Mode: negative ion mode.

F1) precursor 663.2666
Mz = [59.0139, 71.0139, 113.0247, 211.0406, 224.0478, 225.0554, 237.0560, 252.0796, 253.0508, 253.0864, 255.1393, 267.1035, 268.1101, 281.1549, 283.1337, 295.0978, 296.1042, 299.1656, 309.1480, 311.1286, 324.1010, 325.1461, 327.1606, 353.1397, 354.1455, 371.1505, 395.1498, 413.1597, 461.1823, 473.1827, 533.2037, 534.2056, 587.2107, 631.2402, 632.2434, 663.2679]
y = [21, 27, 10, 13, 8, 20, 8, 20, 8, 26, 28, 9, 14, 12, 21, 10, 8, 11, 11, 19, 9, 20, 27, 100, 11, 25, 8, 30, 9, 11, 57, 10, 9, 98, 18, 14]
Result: Likely formula C33H44O14 ([M-H]-, ion C33H43O14-). (p = 0.95). Collision energy 27.5.
Peaks: 663.2679 C33H43O14- precursor; 631.2402 C32H39O13- loss of CH4O; 533.2037 C27H33O11-; 473.1827 C25H29O9-; 461.1823 C24H29O9-; 395.1498 C23H23O6-; 371.1505 C21H23O6-; 353.1397 C21H21O5-; 327.1606 C20H23O4-; 325.1461 C20H21O4-; 299.1656 C19H23O3-; 295.0978 C18H15O4-; 281.1549 C19H21O2-; 267.1035 C17H15O3-; 255.1393 C17H19O2-; 253.0508 C15H9O4-; 252.0796 C16H12O3-•; 237.0560 C15H9O3-; 225.0554 C14H9O3-; 211.0406 C13H7O3-; 113.0247 C5H5O3-; 71.0139 C3H3O2-; 59.0139 C2H3O2-

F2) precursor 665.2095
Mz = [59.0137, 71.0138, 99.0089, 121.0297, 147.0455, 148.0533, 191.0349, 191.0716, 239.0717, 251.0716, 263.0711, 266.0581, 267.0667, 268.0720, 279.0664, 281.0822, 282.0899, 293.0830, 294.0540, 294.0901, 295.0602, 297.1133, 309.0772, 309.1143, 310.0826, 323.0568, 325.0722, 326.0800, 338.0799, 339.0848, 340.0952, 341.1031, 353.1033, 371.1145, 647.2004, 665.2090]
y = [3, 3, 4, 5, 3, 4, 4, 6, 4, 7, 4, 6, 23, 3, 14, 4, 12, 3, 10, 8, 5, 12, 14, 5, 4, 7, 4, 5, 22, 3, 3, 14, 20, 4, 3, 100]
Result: Likely formula C31H38O16 ([M-H]-, ion C31H37O16-). Class: 2-arylbenzofuran flavonoids. (p = 0.99). Collision energy 27.5.
Peaks: 665.2090 C31H37O16- precursor; 647.2004 C31H35O15- loss of H2O; 371.1145 C20H19O7-; 353.1033 C20H17O6-; 341.1031 C19H17O6-; 340.0952 C19H16O6-•; 338.0799 C19H14O6-•; 326.0800 C18H14O6-•; 325.0722 C18H13O6-; 323.0568 C18H11O6-; 309.1143 C19H17O4-; 309.0772 C18H13O5-; 297.1133 C18H17O4-; 294.0901 C18H14O4-•; 294.0540 C17H10O5-•; 293.0830 C18H13O4-; 282.0899 C17H14O4-•; 281.0822 C17H13O4-; 279.0664 C17H11O4-; 267.0667 C16H11O4-; 263.0711 C17H11O3-; 251.0716 C16H11O3-; 239.0717 C15H11O3-; 191.0716 C11H11O3-; 191.0349 C10H7O4-; 148.0533 C9H8O2-•; 147.0455 C9H7O2-; 121.0297 C7H5O2-; 99.0089 C4H3O3-; 71.0138 C3H3O2-; 59.0137 C2H3O2-

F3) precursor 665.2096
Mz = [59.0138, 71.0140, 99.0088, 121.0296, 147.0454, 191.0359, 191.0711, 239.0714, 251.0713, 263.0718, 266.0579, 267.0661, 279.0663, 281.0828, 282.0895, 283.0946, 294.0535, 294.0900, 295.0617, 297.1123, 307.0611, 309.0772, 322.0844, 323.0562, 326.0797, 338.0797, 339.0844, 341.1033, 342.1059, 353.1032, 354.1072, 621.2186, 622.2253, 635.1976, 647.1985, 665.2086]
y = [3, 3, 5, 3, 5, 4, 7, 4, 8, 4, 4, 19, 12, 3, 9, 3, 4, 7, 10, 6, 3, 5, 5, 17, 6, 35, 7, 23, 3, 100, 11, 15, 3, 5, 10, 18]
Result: Likely formula C31H38O16 ([M-H]-, ion C31H37O16-). Class: 2-arylbenzofuran flavonoids. (p = 0.99). Collision energy 27.5.
Peaks: 665.2086 C31H37O16- precursor; 647.1985 C31H35O15- loss of H2O; 635.1976 C30H35O15- loss of CH2O; 621.2186 C30H37O14- loss of CO2; 353.1032 C20H17O6-; 341.1033 C19H17O6-; 338.0797 C19H14O6-•; 323.0562 C18H11O6-; 309.0772 C18H13O5-; 295.0617 C17H11O5-; 279.0663 C17H11O4-; 267.0661 C16H11O4-; 263.0718 C17H11O3-; 251.0713 C16H11O3-; 191.0711 C11H11O3-; 191.0359 C10H7O4-; 147.0454 C9H7O2-; 99.0088 C4H3O3-

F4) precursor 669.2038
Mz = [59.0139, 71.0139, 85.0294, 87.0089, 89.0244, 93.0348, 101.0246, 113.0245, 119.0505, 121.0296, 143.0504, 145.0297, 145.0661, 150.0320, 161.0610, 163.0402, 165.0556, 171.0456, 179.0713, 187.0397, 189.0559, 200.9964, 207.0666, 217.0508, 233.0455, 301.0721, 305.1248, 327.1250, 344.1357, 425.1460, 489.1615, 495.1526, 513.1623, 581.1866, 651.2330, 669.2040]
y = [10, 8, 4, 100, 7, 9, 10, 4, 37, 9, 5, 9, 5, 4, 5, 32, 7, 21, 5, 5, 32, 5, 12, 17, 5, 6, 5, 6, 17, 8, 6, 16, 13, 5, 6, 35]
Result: Likely formula C30H38O17 ([M-H]-, ion C30H37O17-). (p = 0.92). Collision energy 27.5.
Peaks: 669.2040 C30H37O17- precursor; 513.1623 C23H29O13-; 495.1526 C23H27O12-; 489.1615 C21H29O13-; 425.1460 C20H25O10-; 327.1250 C19H19O5-; 305.1248 C13H21O8-; 301.0721 C16H13O6-; 233.0455 C12H9O5-; 217.0508 C12H9O4-; 207.0666 C11H11O4-; 189.0559 C11H9O3-; 187.0397 C11H7O3-; 179.0713 C10H11O3-; 171.0456 C11H7O2-; 165.0556 C9H9O3-; 163.0402 C9H7O3-; 161.0610 C10H9O2-; 145.0661 C10H9O-; 145.0297 C9H5O2-; 143.0504 C10H7O-; 121.0296 C7H5O2-; 119.0505 C8H7O-; 113.0245 C5H5O3-; 101.0246 C4H5O3-; 93.0348 C6H5O-; 89.0244 C3H5O3-; 87.0089 C3H3O3-; 85.0294 C4H5O2-; 71.0139 C3H3O2-; 59.0139 C2H3O2-

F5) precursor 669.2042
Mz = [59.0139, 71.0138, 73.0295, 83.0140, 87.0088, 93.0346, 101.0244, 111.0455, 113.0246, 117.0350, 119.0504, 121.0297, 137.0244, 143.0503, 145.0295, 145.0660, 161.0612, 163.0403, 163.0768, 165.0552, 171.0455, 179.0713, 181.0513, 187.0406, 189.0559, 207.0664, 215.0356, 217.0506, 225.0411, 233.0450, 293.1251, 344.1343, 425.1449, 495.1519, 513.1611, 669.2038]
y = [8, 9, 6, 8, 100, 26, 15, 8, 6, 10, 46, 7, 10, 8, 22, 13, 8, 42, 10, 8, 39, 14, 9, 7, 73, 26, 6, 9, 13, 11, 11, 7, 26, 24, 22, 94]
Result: Likely formula C30H38O17 ([M-H]-, ion C30H37O17-). (p = 0.91). Collision energy 27.5.
Peaks: 669.2038 C30H37O17- precursor; 513.1611 C23H29O13-; 495.1519 C23H27O12-; 293.1251 C12H21O8-; 225.0411 C10H9O6-; 217.0506 C12H9O4-; 215.0356 C12H7O4-; 207.0664 C11H11O4-; 189.0559 C11H9O3-; 187.0406 C11H7O3-; 181.0513 C9H9O4-; 179.0713 C10H11O3-; 171.0455 C11H7O2-; 165.0552 C9H9O3-; 163.0768 C10H11O2-; 163.0403 C9H7O3-; 161.0612 C10H9O2-; 145.0660 C10H9O-; 145.0295 C9H5O2-; 143.0503 C10H7O-; 137.0244 C7H5O3-; 121.0297 C7H5O2-; 119.0504 C8H7O-; 117.0350 C8H5O-; 113.0246 C5H5O3-; 111.0455 C6H7O2-; 101.0244 C4H5O3-; 93.0346 C6H5O-; 87.0088 C3H3O3-; 83.0140 C4H3O2-; 73.0295 C3H5O2-; 71.0138 C3H3O2-; 59.0139 C2H3O2-

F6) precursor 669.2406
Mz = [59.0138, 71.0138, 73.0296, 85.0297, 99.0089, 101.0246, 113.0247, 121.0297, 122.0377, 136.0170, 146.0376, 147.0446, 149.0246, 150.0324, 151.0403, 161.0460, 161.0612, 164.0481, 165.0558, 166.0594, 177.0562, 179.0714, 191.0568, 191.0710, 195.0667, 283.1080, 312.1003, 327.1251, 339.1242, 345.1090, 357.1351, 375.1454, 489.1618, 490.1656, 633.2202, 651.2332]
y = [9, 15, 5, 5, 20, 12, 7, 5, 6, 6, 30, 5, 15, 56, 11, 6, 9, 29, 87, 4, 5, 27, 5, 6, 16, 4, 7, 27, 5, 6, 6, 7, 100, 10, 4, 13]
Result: Ion formula C31H41O16-; adduct and structure open. Class: Lignan glycosides. (p = 1.00). Collision energy 27.5.
Peaks: 651.2332 C31H39O15- loss of H2O; 489.1618 C21H29O13-; 375.1454 C20H23O7-; 357.1351 C20H21O6-; 339.1242 C20H19O5-; 327.1251 C19H19O5-; 195.0667 C10H11O4-; 191.0710 C11H11O3-; 191.0568 C7H11O6-; 179.0714 C10H11O3-; 177.0562 C10H9O3-; 165.0558 C9H9O3-; 164.0481 C9H8O3-•; 161.0612 C10H9O2-; 161.0460 C6H9O5-; 151.0403 C8H7O3-; 150.0324 C8H6O3-•; 149.0246 C8H5O3-; 147.0446 C9H7O2-; 146.0376 C9H6O2-•; 121.0297 C7H5O2-; 113.0247 C5H5O3-; 101.0246 C4H5O3-; 99.0089 C4H3O3-; 85.0297 C4H5O2-; 73.0296 C3H5O2-; 71.0138 C3H3O2-; 59.0138 C2H3O2-

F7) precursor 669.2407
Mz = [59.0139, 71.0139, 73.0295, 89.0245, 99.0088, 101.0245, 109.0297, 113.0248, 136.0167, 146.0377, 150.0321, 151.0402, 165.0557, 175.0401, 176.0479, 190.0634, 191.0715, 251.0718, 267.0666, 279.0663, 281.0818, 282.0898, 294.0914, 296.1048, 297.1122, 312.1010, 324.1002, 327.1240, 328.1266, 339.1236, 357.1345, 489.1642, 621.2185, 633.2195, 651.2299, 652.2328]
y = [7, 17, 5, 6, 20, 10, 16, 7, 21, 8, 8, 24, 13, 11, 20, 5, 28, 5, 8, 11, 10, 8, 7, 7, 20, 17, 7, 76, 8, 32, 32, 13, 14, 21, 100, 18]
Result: Likely formula C31H42O16 ([M-H]-, ion C31H41O16-). Class: Lignan glycosides. (p = 0.99). Collision energy 27.5.
Peaks: 651.2299 C31H39O15- loss of H2O; 633.2195 C31H37O14- loss of 2 H2O; 621.2185 C30H37O14- loss of CH4O2; 489.1642 C21H29O13-; 357.1345 C20H21O6-; 339.1236 C20H19O5-; 327.1240 C19H19O5-; 312.1010 C18H16O5-•; 281.0818 C17H13O4-; 279.0663 C17H11O4-; 267.0666 C16H11O4-; 251.0718 C16H11O3-; 191.0715 C11H11O3-; 176.0479 C10H8O3-•; 175.0401 C10H7O3-; 165.0557 C9H9O3-; 151.0402 C8H7O3-; 136.0167 C7H4O3-•; 113.0248 C5H5O3-; 109.0297 C6H5O2-; 101.0245 C4H5O3-; 99.0088 C4H3O3-; 89.0245 C3H5O3-; 73.0295 C3H5O2-; 71.0139 C3H3O2-; 59.0139 C2H3O2-

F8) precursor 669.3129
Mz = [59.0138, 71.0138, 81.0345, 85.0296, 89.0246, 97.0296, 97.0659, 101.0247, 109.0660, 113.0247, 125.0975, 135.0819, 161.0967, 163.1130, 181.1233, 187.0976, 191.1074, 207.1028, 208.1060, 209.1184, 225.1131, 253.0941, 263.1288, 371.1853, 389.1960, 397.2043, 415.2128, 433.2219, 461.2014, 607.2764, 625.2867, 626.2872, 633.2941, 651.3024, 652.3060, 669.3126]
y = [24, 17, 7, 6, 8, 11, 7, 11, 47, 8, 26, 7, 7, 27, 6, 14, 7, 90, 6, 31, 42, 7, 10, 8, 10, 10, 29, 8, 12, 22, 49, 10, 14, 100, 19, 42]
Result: Ion C33H49O14-; neutral C33H50O14, RDBE 9; structure open. Collision energy 27.5.
Peaks: 669.3126 C33H49O14- precursor; 651.3024 C33H47O13- loss of H2O; 633.2941 C33H45O12- loss of 2 H2O; 625.2867 C31H45O13- loss of C2H4O; 607.2764 C31H43O12- loss of C2H6O2; 415.2128 C24H31O6-; 397.2043 C24H29O5-; 263.1288 C15H19O4-; 253.0941 C9H17O8-; 225.1131 C12H17O4-; 209.1184 C12H17O3-; 207.1028 C12H15O3-; 191.1074 C12H15O2-; 187.0976 C9H15O4-; 181.1233 C11H17O2-; 163.1130 C11H15O-; 161.0967 C11H13O-; 135.0819 C9H11O-; 125.0975 C8H13O-; 113.0247 C5H5O3-; 109.0660 C7H9O-; 101.0247 C4H5O3-; 97.0659 C6H9O-; 97.0296 C5H5O2-; 89.0246 C3H5O3-; 85.0296 C4H5O2-; 81.0345 C5H5O-; 71.0138 C3H3O2-; 59.0138 C2H3O2-

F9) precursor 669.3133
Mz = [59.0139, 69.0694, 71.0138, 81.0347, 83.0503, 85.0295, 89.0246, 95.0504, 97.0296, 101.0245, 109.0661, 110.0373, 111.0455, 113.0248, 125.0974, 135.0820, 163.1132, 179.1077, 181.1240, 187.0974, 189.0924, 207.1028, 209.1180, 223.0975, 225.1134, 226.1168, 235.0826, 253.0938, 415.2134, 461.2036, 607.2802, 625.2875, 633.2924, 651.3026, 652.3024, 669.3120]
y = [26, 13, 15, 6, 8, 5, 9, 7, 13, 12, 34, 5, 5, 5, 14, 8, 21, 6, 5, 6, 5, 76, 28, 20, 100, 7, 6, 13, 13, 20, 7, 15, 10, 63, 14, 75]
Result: C33H49O14- fits the precursor and fragments; [M-H]- of C33H50O14. Structure not assigned. Collision energy 27.5.
Peaks: 669.3120 C33H49O14- precursor; 651.3026 C33H47O13- loss of H2O; 633.2924 C33H45O12- loss of 2 H2O; 625.2875 C31H45O13- loss of C2H4O; 461.2036 C21H33O11-; 415.2134 C24H31O6-; 253.0938 C9H17O8-; 235.0826 C9H15O7-; 225.1134 C12H17O4-; 223.0975 C12H15O4-; 209.1180 C12H17O3-; 207.1028 C12H15O3-; 189.0924 C12H13O2-; 187.0974 C9H15O4-; 181.1240 C11H17O2-; 179.1077 C11H15O2-; 163.1132 C11H15O-; 135.0820 C9H11O-; 125.0974 C8H13O-; 113.0248 C5H5O3-; 111.0455 C6H7O2-; 109.0661 C7H9O-; 101.0245 C4H5O3-; 97.0296 C5H5O2-; 95.0504 C6H7O-; 89.0246 C3H5O3-; 85.0295 C4H5O2-; 83.0503 C5H7O-; 81.0347 C5H5O-; 71.0138 C3H3O2-; 59.0139 C2H3O2-

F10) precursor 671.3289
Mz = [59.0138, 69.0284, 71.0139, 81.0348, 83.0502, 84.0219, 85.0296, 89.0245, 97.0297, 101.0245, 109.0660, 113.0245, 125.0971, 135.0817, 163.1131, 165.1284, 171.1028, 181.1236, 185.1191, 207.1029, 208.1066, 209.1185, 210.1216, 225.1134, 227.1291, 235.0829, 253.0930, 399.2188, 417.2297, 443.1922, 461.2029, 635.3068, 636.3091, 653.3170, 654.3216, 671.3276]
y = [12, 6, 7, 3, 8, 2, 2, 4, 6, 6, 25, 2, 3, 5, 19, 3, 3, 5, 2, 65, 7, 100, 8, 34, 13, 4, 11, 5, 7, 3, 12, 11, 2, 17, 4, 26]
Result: Likely formula C33H52O14 ([M-H]-, ion C33H51O14-). (p = 0.81). Collision energy 27.5.
Peaks: 671.3276 C33H51O14- precursor; 635.3068 C33H47O12- loss of 2 H2O; 461.2029 C21H33O11-; 417.2297 C24H33O6-; 399.2188 C24H31O5-; 253.0930 C9H17O8-; 227.1291 C12H19O4-; 225.1134 C12H17O4-; 209.1185 C12H17O3-; 207.1029 C12H15O3-; 181.1236 C11H17O2-; 163.1131 C11H15O-; 135.0817 C9H11O-; 109.0660 C7H9O-; 101.0245 C4H5O3-; 97.0297 C5H5O2-; 83.0502 C5H7O-; 71.0139 C3H3O2-; 59.0138 C2H3O2-

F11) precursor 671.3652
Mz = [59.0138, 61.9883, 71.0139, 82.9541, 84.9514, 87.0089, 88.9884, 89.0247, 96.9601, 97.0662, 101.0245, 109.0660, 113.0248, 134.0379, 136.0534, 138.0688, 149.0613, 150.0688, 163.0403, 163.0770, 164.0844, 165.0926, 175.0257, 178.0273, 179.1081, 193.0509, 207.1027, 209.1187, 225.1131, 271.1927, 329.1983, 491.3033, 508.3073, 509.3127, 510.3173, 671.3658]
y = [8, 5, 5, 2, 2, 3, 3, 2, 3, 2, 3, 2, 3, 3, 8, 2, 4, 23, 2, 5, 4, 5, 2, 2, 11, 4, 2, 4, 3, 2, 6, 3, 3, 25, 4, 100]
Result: Ion formula C34H55O13-; adduct and structure open. (p = 0.95). Collision energy 27.5.
Peaks: 671.3658 C34H55O13- precursor; 509.3127 C28H45O8-; 508.3073 C28H44O8-•; 491.3033 C28H43O7-; 329.1983 C17H29O6-; 271.1927 C15H27O4-; 225.1131 C12H17O4-; 209.1187 C12H17O3-; 207.1027 C12H15O3-; 193.0509 C10H9O4-; 179.1081 C11H15O2-; 175.0257 C6H7O6-; 165.0926 C10H13O2-; 164.0844 C10H12O2-•; 163.0770 C10H11O2-; 163.0403 C9H7O3-; 150.0688 C9H10O2-•; 149.0613 C9H9O2-; 136.0534 C8H8O2-•; 134.0379 C8H6O2-•; 113.0248 C5H5O3-; 109.0660 C7H9O-; 101.0245 C4H5O3-; 97.0662 C6H9O-; 89.0247 C3H5O3-; 88.9884 C2HO4-; 87.0089 C3H3O3-; 71.0139 C3H3O2-; 59.0138 C2H3O2-

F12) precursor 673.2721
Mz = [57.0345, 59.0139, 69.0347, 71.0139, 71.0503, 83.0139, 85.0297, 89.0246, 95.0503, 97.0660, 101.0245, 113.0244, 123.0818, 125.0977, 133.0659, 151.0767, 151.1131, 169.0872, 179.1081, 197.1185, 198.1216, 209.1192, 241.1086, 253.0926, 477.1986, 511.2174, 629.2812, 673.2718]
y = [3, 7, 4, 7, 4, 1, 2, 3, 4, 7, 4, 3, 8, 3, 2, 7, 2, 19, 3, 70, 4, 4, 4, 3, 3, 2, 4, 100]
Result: Likely formula C31H46O16 ([M-H]-, ion C31H45O16-). Class: Prenol lipids. (p = 0.99). Collision energy 27.5.
Peaks: 673.2718 C31H45O16- precursor; 629.2812 C30H45O14- loss of CO2; 477.1986 C21H33O12-; 253.0926 C9H17O8-; 241.1086 C12H17O5-; 209.1192 C12H17O3-; 197.1185 C11H17O3-; 179.1081 C11H15O2-; 169.0872 C9H13O3-; 151.0767 C9H11O2-; 125.0977 C8H13O-; 123.0818 C8H11O-; 113.0244 C5H5O3-; 101.0245 C4H5O3-; 97.0660 C6H9O-; 95.0503 C6H7O-; 89.0246 C3H5O3-; 71.0503 C4H7O-; 71.0139 C3H3O2-; 69.0347 C4H5O-; 59.0139 C2H3O2-; 57.0345 C3H5O-

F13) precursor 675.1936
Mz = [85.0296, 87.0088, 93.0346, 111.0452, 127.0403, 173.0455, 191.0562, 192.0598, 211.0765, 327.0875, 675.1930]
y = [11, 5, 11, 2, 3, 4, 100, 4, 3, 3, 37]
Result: Likely formula C32H36O16 ([M-H]-, ion C32H35O16-). (p = 0.98). Collision energy 27.5.
Ranked candidates for C32H36O16 [M-H]-: O=C(OC1CC(O)(C(=O)O)CC(O)C1O)C1C(c2ccc(O)cc2)C(C(=O)OC2CC(O)(C(=O)O)CC(O)C2O)C1c1ccc(O)cc1 (in silico) (15%); other (85%)
Peaks: 675.1930 C32H35O16- precursor; 191.0562 C7H11O6-; 173.0455 C7H9O5-; 93.0346 C6H5O-; 87.0088 C3H3O3-; 85.0296 C4H5O2-

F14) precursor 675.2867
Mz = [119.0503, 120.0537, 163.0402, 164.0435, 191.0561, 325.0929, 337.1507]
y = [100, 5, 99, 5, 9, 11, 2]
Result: The ion is best explained as C31H47O16-. Collision energy 27.5.
Peaks: 325.0929 C15H17O8-; 191.0561 C7H11O6-; 163.0402 C9H7O3-; 119.0503 C8H7O-

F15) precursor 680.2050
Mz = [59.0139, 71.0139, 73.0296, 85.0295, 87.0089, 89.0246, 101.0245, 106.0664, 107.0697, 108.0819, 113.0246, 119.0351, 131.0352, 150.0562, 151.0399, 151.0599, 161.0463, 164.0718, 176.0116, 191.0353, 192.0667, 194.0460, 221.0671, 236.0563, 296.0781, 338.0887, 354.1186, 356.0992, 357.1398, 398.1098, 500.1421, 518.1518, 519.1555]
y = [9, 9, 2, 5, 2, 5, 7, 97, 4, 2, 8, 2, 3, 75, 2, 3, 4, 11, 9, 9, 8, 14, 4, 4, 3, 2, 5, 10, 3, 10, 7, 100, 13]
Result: Precursor ion composition C27H38NO19-; no structure assigned. Collision energy 27.5.
Peaks: 518.1518 C21H28NO14-; 500.1421 C21H26NO13-; 398.1098 C17H20NO10-; 356.0992 C15H18NO9-; 194.0460 C9H8NO4-; 192.0667 C10H10NO3-; 191.0353 C10H7O4-; 164.0718 C9H10NO2-; 161.0463 C6H9O5-; 150.0562 C8H8NO2-; 113.0246 C5H5O3-; 106.0664 C7H8N-; 101.0245 C4H5O3-; 89.0246 C3H5O3-; 85.0295 C4H5O2-; 71.0139 C3H3O2-; 59.0139 C2H3O2-

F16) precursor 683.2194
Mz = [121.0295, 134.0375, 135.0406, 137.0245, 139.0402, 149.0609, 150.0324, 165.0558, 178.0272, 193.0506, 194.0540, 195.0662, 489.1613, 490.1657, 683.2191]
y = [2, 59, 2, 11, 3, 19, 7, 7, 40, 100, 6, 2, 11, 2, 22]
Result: Likely formula C31H40O17 ([M-H]-, ion C31H39O17-). (p = 0.99). Collision energy 27.5.
Peaks: 683.2191 C31H39O17- precursor; 489.1613 C21H29O13-; 193.0506 C10H9O4-; 178.0272 C9H6O4-•; 165.0558 C9H9O3-; 149.0609 C9H9O2-; 137.0245 C7H5O3-; 134.0375 C8H6O2-•

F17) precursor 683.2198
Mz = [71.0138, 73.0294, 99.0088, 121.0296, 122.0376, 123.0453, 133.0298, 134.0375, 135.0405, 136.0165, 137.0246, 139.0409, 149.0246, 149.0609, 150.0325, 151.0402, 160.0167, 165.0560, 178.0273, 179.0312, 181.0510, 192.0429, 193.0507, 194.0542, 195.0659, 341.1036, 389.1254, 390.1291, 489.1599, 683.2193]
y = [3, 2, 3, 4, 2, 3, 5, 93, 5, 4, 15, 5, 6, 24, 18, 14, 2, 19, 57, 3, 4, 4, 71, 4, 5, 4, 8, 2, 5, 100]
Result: Likely formula C31H40O17 ([M-H]-, ion C31H39O17-). (p = 1.00). Collision energy 27.5.
Peaks: 683.2193 C31H39O17- precursor; 389.1254 C20H21O8-; 341.1036 C19H17O6-; 195.0659 C10H11O4-; 193.0507 C10H9O4-; 181.0510 C9H9O4-; 178.0273 C9H6O4-•; 165.0560 C9H9O3-; 151.0402 C8H7O3-; 150.0325 C8H6O3-•; 149.0609 C9H9O2-; 149.0246 C8H5O3-; 139.0409 C7H7O3-; 137.0246 C7H5O3-; 134.0375 C8H6O2-•; 133.0298 C8H5O2-; 121.0296 C7H5O2-

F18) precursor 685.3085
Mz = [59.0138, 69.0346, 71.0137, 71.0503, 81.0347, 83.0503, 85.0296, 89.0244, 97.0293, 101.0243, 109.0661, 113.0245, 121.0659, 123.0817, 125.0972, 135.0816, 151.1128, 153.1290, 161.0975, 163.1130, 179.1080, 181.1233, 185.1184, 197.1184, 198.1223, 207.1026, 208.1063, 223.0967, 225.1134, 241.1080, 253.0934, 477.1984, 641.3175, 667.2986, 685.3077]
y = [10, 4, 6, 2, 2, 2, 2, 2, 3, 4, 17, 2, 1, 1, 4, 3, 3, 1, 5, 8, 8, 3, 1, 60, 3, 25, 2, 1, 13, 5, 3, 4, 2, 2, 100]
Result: Likely formula C33H50O15 ([M-H]-, ion C33H49O15-). (p = 0.75). Collision energy 27.5.
Peaks: 685.3077 C33H49O15- precursor; 477.1984 C21H33O12-; 253.0934 C9H17O8-; 241.1080 C12H17O5-; 225.1134 C12H17O4-; 207.1026 C12H15O3-; 197.1184 C11H17O3-; 181.1233 C11H17O2-; 179.1080 C11H15O2-; 163.1130 C11H15O-; 161.0975 C11H13O-; 151.1128 C10H15O-; 135.0816 C9H11O-; 125.0972 C8H13O-; 109.0661 C7H9O-; 101.0243 C4H5O3-; 97.0293 C5H5O2-; 71.0137 C3H3O2-; 69.0346 C4H5O-; 59.0138 C2H3O2-

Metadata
Species named by the depositors: Lygodium japonicum
Acquired on: Q Exactive
Data set: Reference metabolome of Lygodium japonicum, several tissues, redundant spectra removed
